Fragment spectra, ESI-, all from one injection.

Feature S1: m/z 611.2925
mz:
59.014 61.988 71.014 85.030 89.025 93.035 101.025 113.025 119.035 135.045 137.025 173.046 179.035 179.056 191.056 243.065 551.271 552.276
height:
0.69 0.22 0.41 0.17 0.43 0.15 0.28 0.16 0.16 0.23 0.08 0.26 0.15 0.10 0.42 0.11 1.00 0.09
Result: Composition C27H47O15-; not identified further. Energy setting: 27.5.
Assigned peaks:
- 59.014 C2H3O2-
- 71.014 C3H3O2-
- 85.030 C4H5O2-
- 89.025 C3H5O3-
- 93.035 C6H5O-
- 101.025 C4H5O3-
- 113.025 C5H5O3-
- 119.035 C4H7O4-
- 135.045 C8H7O2-
- 137.025 C7H5O3-
- 173.046 C7H9O5-
- 179.035 C9H7O4-
- 179.056 C6H11O6-
- 191.056 C7H11O6-
- 551.271 C25H43O13- loss of C2H4O2

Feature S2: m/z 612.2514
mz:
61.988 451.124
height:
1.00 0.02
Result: Precursor ion composition C25H42NO16-; no structure assigned. Energy setting: 27.5.

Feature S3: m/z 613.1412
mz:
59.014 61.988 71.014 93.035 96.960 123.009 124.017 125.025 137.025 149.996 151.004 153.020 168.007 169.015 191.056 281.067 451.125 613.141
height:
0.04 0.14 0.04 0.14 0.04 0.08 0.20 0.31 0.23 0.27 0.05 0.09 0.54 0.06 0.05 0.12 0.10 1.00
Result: Composition C26H29O17-; not identified further. Energy setting: 27.5.
Assigned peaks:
- 59.014 C2H3O2-
- 71.014 C3H3O2-
- 93.035 C6H5O-
- 124.017 C6H4O3-•
- 125.025 C6H5O3-
- 137.025 C7H5O3-
- 153.020 C7H5O4-
- 168.007 C7H4O5-•
- 169.015 C7H5O5-
- 191.056 C7H11O6-
- 281.067 C13H13O7-
- 451.125 C21H23O11-
- 613.141 C26H29O17- precursor

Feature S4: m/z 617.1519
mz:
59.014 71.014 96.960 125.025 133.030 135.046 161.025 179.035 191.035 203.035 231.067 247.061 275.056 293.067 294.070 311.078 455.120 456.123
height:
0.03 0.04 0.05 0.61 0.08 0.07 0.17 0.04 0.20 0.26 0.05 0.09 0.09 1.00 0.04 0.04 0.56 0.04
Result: C29H29O15-; most likely C29H30O15 as [M-H]-. No structure assigned. Energy setting: 27.5.
Assigned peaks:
- 125.025 C6H5O3-
- 133.030 C8H5O2-
- 135.046 C8H7O2-
- 161.025 C9H5O3-
- 191.035 C10H7O4-
- 203.035 C11H7O4-
- 231.067 C13H11O4-
- 247.061 C13H11O5-
- 275.056 C14H11O6-
- 293.067 C14H13O7-
- 455.120 C20H23O12-
Candidates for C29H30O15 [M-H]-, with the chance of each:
- C=C(C(=O)OCC1OC(OC(=O)C=Cc2ccc(O)c(O)c2)C(O)C(O)C1O)C(O)COC(=O)C=Cc1ccc(O)c(O)c1: 0.14
- not listed: 0.86

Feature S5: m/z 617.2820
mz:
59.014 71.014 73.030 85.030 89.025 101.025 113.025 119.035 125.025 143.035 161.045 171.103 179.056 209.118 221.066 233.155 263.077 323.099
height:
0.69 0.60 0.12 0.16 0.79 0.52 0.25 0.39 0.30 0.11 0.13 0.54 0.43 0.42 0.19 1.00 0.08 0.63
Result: The ion is best explained as C29H45O14-. Energy setting: 27.5.
Assigned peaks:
- 59.014 C2H3O2-
- 71.014 C3H3O2-
- 73.030 C3H5O2-
- 85.030 C4H5O2-
- 89.025 C3H5O3-
- 101.025 C4H5O3-
- 113.025 C5H5O3-
- 119.035 C4H7O4-
- 125.025 C6H5O3-
- 143.035 C6H7O4-
- 161.045 C6H9O5-
- 171.103 C9H15O3-
- 179.056 C6H11O6-
- 209.118 C12H17O3-
- 233.155 C15H21O2-
- 263.077 C10H15O8-
- 323.099 C12H19O10-

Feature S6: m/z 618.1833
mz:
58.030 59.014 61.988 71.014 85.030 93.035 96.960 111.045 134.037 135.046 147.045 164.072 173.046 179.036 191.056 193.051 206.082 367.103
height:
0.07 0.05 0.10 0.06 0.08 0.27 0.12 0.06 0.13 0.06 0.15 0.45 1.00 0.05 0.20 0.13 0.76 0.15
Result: Ion C29H32NO14-; neutral C29H33NO14, RDBE 14; structure open. Energy setting: 27.5.
Assigned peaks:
- 58.030 C2H4NO-
- 59.014 C2H3O2-
- 71.014 C3H3O2-
- 85.030 C4H5O2-
- 93.035 C6H5O-
- 111.045 C6H7O2-
- 134.037 C8H6O2-•
- 135.046 C8H7O2-
- 147.045 C9H7O2-
- 164.072 C9H10NO2-
- 173.046 C7H9O5-
- 179.036 C9H7O4-
- 191.056 C7H11O6-
- 193.051 C10H9O4-
- 206.082 C11H12NO3-
- 367.103 C17H19O9-

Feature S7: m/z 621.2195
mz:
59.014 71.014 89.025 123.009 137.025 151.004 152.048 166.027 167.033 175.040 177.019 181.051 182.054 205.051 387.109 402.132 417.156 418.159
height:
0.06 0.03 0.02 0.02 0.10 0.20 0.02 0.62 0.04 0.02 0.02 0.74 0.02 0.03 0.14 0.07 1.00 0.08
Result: C30H37O14-; most likely C30H38O14 as [M-H]-. No structure assigned. Likely class: Lignan glycosides. Energy setting: 27.5.
Assigned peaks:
- 59.014 C2H3O2-
- 137.025 C7H5O3-
- 166.027 C8H6O4-•
- 181.051 C9H9O4-
- 387.109 C20H19O8-
- 417.156 C22H25O8-
Candidates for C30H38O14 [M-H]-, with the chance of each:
- COc1cc(C2OCC3C(c4cc(OC)c(OC5OC(COC(C)=O)C(O)C(O)C5O)c(OC)c4)OCC23)cc(OC)c1O: 0.26
- not listed: 0.74

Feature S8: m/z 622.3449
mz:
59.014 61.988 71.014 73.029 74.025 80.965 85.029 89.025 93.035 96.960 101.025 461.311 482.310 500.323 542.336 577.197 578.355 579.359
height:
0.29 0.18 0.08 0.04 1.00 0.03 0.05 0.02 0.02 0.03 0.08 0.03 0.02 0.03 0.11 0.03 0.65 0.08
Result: The ion is best explained as C29H52NO13-. Energy setting: 27.5.
Assigned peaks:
- 59.014 C2H3O2-
- 71.014 C3H3O2-
- 74.025 C2H4NO2-
- 85.029 C4H5O2-
- 101.025 C4H5O3-
- 542.336 C28H48NO9- loss of CH4O4
- 578.355 C28H52NO11- loss of CO2

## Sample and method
Organism listed for the study: Phyllostachys edulis
Acquired on: Q Exactive
Dataset: Reference metabolome of Phyllostachys edulis, several tissues, redundant spectra removed
